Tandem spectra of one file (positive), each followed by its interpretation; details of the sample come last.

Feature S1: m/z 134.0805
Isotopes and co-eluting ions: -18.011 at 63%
56.049=100%(C3H6N+ (loss of C2H6O3)) 57.032=21%(C3H5O+ (loss of C2H7NO2)) 59.993=11% 60.044=9%(C2H6NO+ (loss of C3H6O2)) 74.060=33%(C3H8NO+ (loss of C2H4O2))
Which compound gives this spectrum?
Ion C5H12NO3+, likely [M+H]+ of C5H11NO3; structure open. Likely class: Carboxylic acids and derivatives. Retention 41 s.
Structure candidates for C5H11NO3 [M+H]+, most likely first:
  methyl (2S,3S)-2-amino-3-hydroxybutanoate, COC(=O)C(N)C(C)O, p=0.19
  N-(1,1-dihydroxypropan-2-yl)acetamide, CC(=O)NC(C)C(O)O, p=0.15
  none of these, p=0.66

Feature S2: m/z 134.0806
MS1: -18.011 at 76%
56.050=100%(C3H6N+ (loss of C2H6O3)) 57.034=27%(C3H5O+ (loss of C2H7NO2)) 59.987=8% 60.044=9%(C2H6NO+ (loss of C3H6O2)) 74.062=57% 84.047=4%
Best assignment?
The ion is C5H12NO3+. Another ion of the same compound would help confirm this. Retention 42 s.

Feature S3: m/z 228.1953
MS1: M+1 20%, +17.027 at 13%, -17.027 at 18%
55.055=60%(C4H7+ (loss of C9H19NO2)) 67.052=90% 69.069=28%(C5H9+ (loss of C8H17NO2)) 79.056=16% 81.072=68% 83.086=20%(C6H11+ (loss of C7H15NO2)) 93.069=16%(C7H9+ (loss of C6H17NO2)) 95.085=100%(C7H11+ (loss of C6H15NO2)) 97.103=12% 109.101=34%(C8H13+ (loss of C5H13NO2))
Identity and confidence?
The ion is C13H26NO2+. Retention 42 s.

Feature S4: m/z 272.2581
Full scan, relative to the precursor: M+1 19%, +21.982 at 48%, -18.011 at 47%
43.054=24%(C3H7+) 55.055=12%(C4H7+) 58.065=12%(C3H8N+) 86.063=24% 88.075=12%(C4H10NO+ (loss of C12H24O)) 100.076=32%(C5H10NO+ (loss of C11H24O)) 118.082=18% 212.238=12%(C14H30N+ (loss of C2H4O2)) 254.246=100%(C16H32NO+ (loss of H2O)) 272.260=12%(C16H34NO2+ (precursor))
Identity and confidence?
The ion is C16H34NO2+. Retention 42 s.

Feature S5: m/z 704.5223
184.076=100%(C12H10NO+) 185.073=19%
Best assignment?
Ion C38H75NO8P+, likely [M+H]+ of C38H74NO8P; structure open. Likely class: Glycerophospholipids. Retention 42 s.

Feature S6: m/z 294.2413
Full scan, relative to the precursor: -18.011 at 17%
67.052=100% 69.068=100% 71.087=100%(C5H11+) 79.059=100% 83.048=100%(C3H8NaO+) 119.083=100% 133.099=100% 135.079=100% 151.106=100% 153.132=100%
Best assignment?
The ion is C16H33NNaO2+. Another ion of the same compound would help confirm this. Retention 43 s.

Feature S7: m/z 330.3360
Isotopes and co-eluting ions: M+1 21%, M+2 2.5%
43.053=1% 57.070=1%(C4H9+) 70.066=3% 71.086=1%(C5H11+) 88.073=6% 102.090=3% 106.085=6% 286.302=1% 312.324=12%(C20H42NO+ (loss of H2O)) 330.335=100%(C20H44NO2+ (precursor))
Annotation?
The ion is C20H44NO2+. Retention 43 s.

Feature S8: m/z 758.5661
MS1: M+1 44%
184.072=81%(C5H15NO4P+) 732.547=5%(C40H79NO8P+ (loss of C2H2)) 732.570=5% 758.561=100%(C42H81NO8P+ (precursor))
Identity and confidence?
[M+H]+ of PC 34:2, C42H80NO8P (rule-based lipid annotation). Retention 43 s.

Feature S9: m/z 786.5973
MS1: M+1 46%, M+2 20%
184.072=76%(C5H15NO4P+) 786.604=100%(C44H85NO8P+ (precursor))
Identity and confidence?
[M+H]+ of PC 36:2, C44H84NO8P (rule-based lipid annotation). Retention 43 s.

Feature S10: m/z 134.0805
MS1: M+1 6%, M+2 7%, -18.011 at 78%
56.050=100%(C3H6N+ (loss of C2H6O3)) 57.035=20%(C3H5O+ (loss of C2H7NO2)) 59.993=4% 60.046=7% 74.059=35%(C3H8NO+ (loss of C2H4O2))
Which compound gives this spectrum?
Ion C5H12NO3+, likely [M+H]+ of C5H11NO3; structure open. Likely class: Carboxylic acids and derivatives. Retention 47 s.
Structure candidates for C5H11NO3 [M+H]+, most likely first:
  methyl (2S,3S)-2-amino-3-hydroxybutanoate, COC(=O)C(N)C(C)O, p=0.19
  N-(1,1-dihydroxypropan-2-yl)acetamide, CC(=O)NC(C)C(O)O, p=0.15
  none of these, p=0.66

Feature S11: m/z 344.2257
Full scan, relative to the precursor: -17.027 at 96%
45.034=58%(C2H5O+) 87.043=5%(C4H7O2+) 88.076=23% 89.059=100%(C4H9O2+) 106.085=7% 133.083=31% 210.955=8% 283.263=20%
Best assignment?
The ion is C14H34NO8+. Likely class: Organooxygen compounds. Retention 49 s.

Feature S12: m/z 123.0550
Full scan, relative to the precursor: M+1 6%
53.039=15%(C4H5+ (loss of C2H2N2O)) 78.033=35%(C5H4N+ (loss of CH3NO)) 80.049=100%(C5H6N+ (loss of HNCO)) 123.055=13%(C6H7N2O+ (precursor))
Annotation?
[M+H]+ of Nicotinamide (C6H6N2O); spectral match. NC(=O)c1cccnc1. Class: Organoheterocyclic compounds / Pyridines and derivatives. Retention 55 s.

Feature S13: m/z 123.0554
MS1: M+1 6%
53.038=15%(C4H5+ (loss of C2H2N2O)) 78.034=34%(C5H4N+ (loss of CH3NO)) 80.049=100%(C5H6N+ (loss of HNCO)) 123.055=13%(C6H7N2O+ (precursor))
Annotation?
[M+H]+, C6H6N2O, NC(=O)c1cccnc1, Nicotinamide [level 2]. Belongs to Organoheterocyclic compounds > Pyridines and derivatives. Retention 55 s.

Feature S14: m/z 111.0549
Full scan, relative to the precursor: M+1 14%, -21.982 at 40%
41.036=5% 54.031=7% 55.039=5% 55.057=5% 56.050=5%(C3H6N+ (loss of C2HNO)) 81.045=72%(C4H5N2+ (loss of CH2O)) 82.053=100% 83.063=31% 96.067=5% 111.054=10%(C5H7N2O+ (precursor))
Identity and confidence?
Ion C5H7N2O+, likely [M+H]+ of C5H6N2O; structure open. Likely class: Azoles. Retention 57 s.
Structure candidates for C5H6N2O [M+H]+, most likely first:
  Imidazole-4-acetaldehyde, O=CCc1c[nH]cn1, p=0.55
  none of these, p=0.45

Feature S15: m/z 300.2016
45.033=72%(C2H5O+) 89.060=100%(C4H9O2+ (*CCOCCO)) 133.081=25%
What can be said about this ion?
Hexaethylene glycol, OCCOCCOCCOCCOCCOCCO; C12H26O7, [M+NH4]+. No standard was run. Retention 57 s.
Structure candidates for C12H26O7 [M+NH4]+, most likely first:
  Hexaethylene glycol, OCCOCCOCCOCCOCCOCCO, p=0.90
  none of these, p=0.10

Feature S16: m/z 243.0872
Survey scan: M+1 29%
145.078=10% 170.071=15%(C10H8N3+ (loss of C2H3NO2)) 172.091=97% 198.065=100%(C11H8N3O+ (loss of CH3NO)) 200.077=8% 200.089=8% 243.087=45%(C12H11N4O2+ (precursor))
Which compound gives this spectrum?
Level 2: lumichrome | C12H10N4O2 | [M+H]+ | Cc1cc2nc3[nH]c(=O)[nH]c(=O)c3nc2cc1C. Compound class: Organoheterocyclic compounds > Pteridines and derivatives. Retention 58 s.

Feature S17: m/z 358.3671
57.069=1%(C4H9+) 70.067=1% 88.076=4% 102.092=1% 106.085=3% 314.343=1%(C20H44NO+ (loss of C2H4O)) 340.355=5%(C22H46NO+ (loss of H2O)) 356.358=1% 358.366=100%(C22H48NO2+ (precursor))
What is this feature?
The ion is C22H48NO2+. Retention 58 s.

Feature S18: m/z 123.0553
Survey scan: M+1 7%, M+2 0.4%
53.038=13%(C4H5+ (loss of C2H2N2O)) 78.033=34%(C5H4N+ (loss of CH3NO)) 80.049=100%(C5H6N+ (loss of HNCO)) 123.055=12%(C6H7N2O+ (precursor))
What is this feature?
Level 2: Nicotinamide | C6H6N2O | [M+H]+ | c1ccc(C(N)=O)cn1. Belongs to Organoheterocyclic compounds / Pyridines and derivatives. Retention 59 s.

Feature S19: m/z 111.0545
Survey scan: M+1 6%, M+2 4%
54.035=12%(C3H4N+ (loss of C2H3NO)) 55.040=5% 56.048=7% 81.043=42% 82.052=100% 83.060=19%(C4H7N2+ (loss of CO))
What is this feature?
Ion C5H7N2O+, likely [M+H]+ of C5H6N2O; structure open. Likely class: Azoles. Retention 61 s.
Structure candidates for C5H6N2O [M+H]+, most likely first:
  Imidazole-4-acetaldehyde, O=CCc1c[nH]cn1, p=0.55
  none of these, p=0.45

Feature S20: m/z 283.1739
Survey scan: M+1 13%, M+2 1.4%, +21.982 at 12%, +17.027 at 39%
45.033=83%(C2H5O+) 69.068=11% 70.075=7% 73.065=7%(C4H9O+) 84.088=7% 89.059=100%(C4H9O2+ (*CCOCCO)) 97.100=7%(C7H13+ (loss of C5H14O7)) 133.086=15%(C6H13O3+ (*CCOCCOCCO))
Best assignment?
Hexaethylene glycol, OCCOCCOCCOCCOCCOCCO; C12H26O7, [M+H]+. No standard was run. Likely class: Organooxygen compounds. Retention 61 s.
Structure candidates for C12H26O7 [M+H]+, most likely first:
  Hexaethylene glycol, OCCOCCOCCOCCOCCOCCO, p=0.92
  none of these, p=0.08

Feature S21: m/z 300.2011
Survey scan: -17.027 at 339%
45.034=62%(C2H5O+) 89.060=100%(C4H9O2+ (*CCOCCO)) 133.086=21%(C6H13O3+ (*CCOCCOCCO))
Annotation?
Hexaethylene glycol, OCCOCCOCCOCCOCCOCCO; C12H26O7, [M+NH4]+. No standard was run. Retention 61 s.
Structure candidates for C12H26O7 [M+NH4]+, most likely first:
  Hexaethylene glycol, OCCOCCOCCOCCOCCOCCO, p=0.91
  none of these, p=0.09

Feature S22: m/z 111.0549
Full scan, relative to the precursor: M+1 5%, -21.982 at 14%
54.038=20% 55.043=5% 56.054=8% 81.046=45%(C4H5N2+ (loss of CH2O)) 82.053=100% 83.061=18%(C4H7N2+ (loss of CO)) 111.054=5%(C5H7N2O+ (precursor))
Identity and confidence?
Ion C5H7N2O+, likely [M+H]+ of C5H6N2O; structure open. Likely class: Azoles. Retention 63 s.
Structure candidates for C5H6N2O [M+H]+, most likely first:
  Imidazole-4-acetaldehyde, O=CCc1c[nH]cn1, p=0.55
  none of these, p=0.45

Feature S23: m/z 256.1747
45.034=100%(C2H5O+) 89.060=100%(C4H9O2+ (loss of C6H17NO4)) 133.087=16%
What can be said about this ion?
Ion C10H26NO6+, likely [M+NH4]+ of C10H22O6; structure open. Likely class: Organooxygen compounds. Retention 63 s.
Structure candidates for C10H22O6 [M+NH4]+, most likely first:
  pentaethylene glycol, OCCOCCOCCOCCOCCO, p=0.16
  none of these, p=0.84

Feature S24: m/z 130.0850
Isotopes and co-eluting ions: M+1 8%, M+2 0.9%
70.065=100%(C4H8N+ (loss of C2H4O2))
Best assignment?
The ion is C6H12NO2+. Retention 67 s.
Structure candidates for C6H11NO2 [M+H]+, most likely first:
  O=C(O)CC1CCCN1, p=0.11
  none of these, p=0.89

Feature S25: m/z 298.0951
61.010=6%(C2H5S+) 136.062=100%(C5H6N5+ protonated adenine)
What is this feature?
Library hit: 5'-methylthioadenosine; C11H15N5O3S; [M+H]+; CSCC1OC(n2cnc3c(N)ncnc32)C(O)C1O. (Nucleosides, nucleotides, and analogues / 5-deoxyribonucleosides). Retention 78 s.

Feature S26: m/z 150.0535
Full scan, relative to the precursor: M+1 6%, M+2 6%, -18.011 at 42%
65.036=50% 67.055=100%(C5H7+ (loss of C3HNO2)) 77.038=100%(C6H5+ (loss of C2H3NO2)) 93.054=50% 94.064=100%(C6H8N+ (loss of C2O2)) 95.050=100%(C6H7O+ (loss of C2HNO)) 122.066=100%
What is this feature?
The ion is C8H8NO2+. Retention 81 s.

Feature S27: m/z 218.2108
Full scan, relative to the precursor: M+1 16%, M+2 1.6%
43.055=39%(C3H7+ (loss of C9H21NO2)) 57.071=35%(C4H9+ (loss of C8H19NO2)) 70.063=72% 71.086=31%(C5H11+ (loss of C7H17NO2)) 88.075=100%(C4H10NO+ (loss of C8H18O)) 102.093=30%(C5H12NO+ (loss of C7H16O)) 106.087=48%(C4H12NO2+ (loss of C8H16)) 145.071=59% 147.055=22% 218.213=71%(C12H28NO2+ (precursor))
Annotation?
Ion C12H28NO2+, likely [M+H]+ of C12H27NO2; structure open. Likely class: Organonitrogen compounds. Retention 81 s.
Structure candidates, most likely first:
  2-[2-hydroxyethyl(octyl)amino]ethanol, CCCCCCCCN(CCO)CCO as [M+H]+, p=0.48
  Dodecanoic acid, CCCCCCCCCCCC(=O)O as [M+NH4]+, p=0.07
  none of these, p=0.45

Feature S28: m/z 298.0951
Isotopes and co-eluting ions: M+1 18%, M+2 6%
61.010=9%(C2H5S+) 136.059=100%
Which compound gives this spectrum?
Putatively 5'-methylthioadenosine (C11H15N5O3S, [M+H]+): CSCC1OC(n2cnc3c(N)ncnc32)C(O)C1O. (5-deoxyribonucleosides). Retention 81 s.

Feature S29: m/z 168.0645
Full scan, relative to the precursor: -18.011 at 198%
45.032=17%(C2H5O+ (loss of C6H5NO2)) 65.039=23%(C5H5+ (loss of C3H5NO3)) 67.054=60%(C5H7+ (loss of C3H3NO3)) 77.038=17%(C6H5+ (loss of C2H5NO3)) 79.053=12%(C6H7+ (loss of C2H3NO3)) 94.064=100%(C6H8N+ (loss of C2H2O3)) 95.055=17% 106.068=35% 122.062=65% 150.056=71%(C8H8NO2+ (loss of H2O))
What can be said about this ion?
Ion C8H10NO3+, likely [M+H]+ of C8H9NO3; structure open. Likely class: Pyridines and derivatives. Retention 82 s.
Structure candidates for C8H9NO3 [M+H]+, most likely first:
  Pyridoxal, Cc1ncc(CO)c(C=O)c1O, p=0.28
  3-hydroxy-5-(hydroxymethyl)-4-methylpyridine-2-carbaldehyde, Cc1c(CO)cnc(C=O)c1O, p=0.09
  4,6-dimethyl-2-oxo-1H-pyridine-3-carboxylic acid, Cc1cc(C)c(C(=O)O)c(=O)[nH]1, p=0.04
  none of these, p=0.59

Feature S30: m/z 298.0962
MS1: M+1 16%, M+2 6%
61.011=6%(C2H5S+) 136.063=100%
Identity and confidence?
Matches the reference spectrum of 5'-methylthioadenosine. Formula C11H15N5O3S, ion [M+H]+, structure CSCC1OC(n2cnc3c(N)ncnc32)C(O)C1O. Class: Nucleosides, nucleotides, and analogues / 5-deoxyribonucleosides. Retention 83 s.

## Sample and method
Sample origin: Homo sapiens
MS platform: ABI Sciex 6600 TripleTOF
Study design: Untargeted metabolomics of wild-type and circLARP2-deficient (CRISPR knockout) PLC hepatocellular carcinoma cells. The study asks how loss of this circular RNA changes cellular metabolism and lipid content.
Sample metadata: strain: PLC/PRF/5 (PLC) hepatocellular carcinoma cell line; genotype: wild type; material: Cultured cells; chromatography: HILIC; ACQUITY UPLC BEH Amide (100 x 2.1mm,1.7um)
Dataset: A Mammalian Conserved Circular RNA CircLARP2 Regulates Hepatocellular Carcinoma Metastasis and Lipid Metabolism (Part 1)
